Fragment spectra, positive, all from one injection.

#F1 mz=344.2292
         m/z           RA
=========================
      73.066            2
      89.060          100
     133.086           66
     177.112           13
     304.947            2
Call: [M+NH4]+ of C14H30O8: heptaethylene glycol, OCCOCCOCCOCCOCCOCCOCCO. Class: Organooxygen compounds. Estimated probability 0.94. Elutes at 878 s.
Chance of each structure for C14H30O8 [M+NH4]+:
- heptaethylene glycol, OCCOCCOCCOCCOCCOCCOCCO: 0.94
- something else: 0.06

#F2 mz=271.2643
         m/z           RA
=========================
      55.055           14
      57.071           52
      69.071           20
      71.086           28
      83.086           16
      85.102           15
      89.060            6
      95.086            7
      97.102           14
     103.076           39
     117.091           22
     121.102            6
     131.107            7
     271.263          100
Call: Ion C17H35O2+, likely [M+H]+ of C17H34O2; structure open. Class: Fatty Acyls. Estimated probability 0.99. Elutes at 879 s.
Chance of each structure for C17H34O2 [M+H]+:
- Methyl hexadecanoate, CCCCCCCCCCCCCCCC(=O)OC: 0.38
- something else: 0.62

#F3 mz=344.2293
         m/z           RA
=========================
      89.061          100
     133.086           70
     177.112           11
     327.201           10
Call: [M+NH4]+ of C14H30O8: heptaethylene glycol, OCCOCCOCCOCCOCCOCCOCCO. Class: Organooxygen compounds. Estimated probability 0.96. Elutes at 879 s.
Chance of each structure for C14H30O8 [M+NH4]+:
- heptaethylene glycol, OCCOCCOCCOCCOCCOCCOCCO: 0.96
- something else: 0.04

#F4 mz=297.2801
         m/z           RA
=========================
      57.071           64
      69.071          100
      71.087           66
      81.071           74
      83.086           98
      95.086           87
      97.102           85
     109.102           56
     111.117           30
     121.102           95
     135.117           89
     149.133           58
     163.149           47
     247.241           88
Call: Composition C19H37O2+; not identified further. Class: Fatty Acyls. Estimated probability 1.00. Elutes at 880 s.

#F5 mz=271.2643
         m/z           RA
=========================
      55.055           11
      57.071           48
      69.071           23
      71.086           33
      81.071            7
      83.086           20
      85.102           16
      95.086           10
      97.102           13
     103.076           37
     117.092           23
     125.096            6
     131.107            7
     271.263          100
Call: Ion C17H35O2+, likely [M+H]+ of C17H34O2; structure open. Class: Fatty Acyls. Estimated probability 0.99. Elutes at 881 s.
Chance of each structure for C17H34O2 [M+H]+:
- Methyl hexadecanoate, CCCCCCCCCCCCCCCC(=O)OC: 0.38
- something else: 0.62

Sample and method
Sample origin: Streptomyces coelicolor
Acquired on: Diones UltiMate 3000
Preparation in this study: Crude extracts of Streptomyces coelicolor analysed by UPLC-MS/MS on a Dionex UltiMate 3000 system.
Title: Streptomyces data August 2019
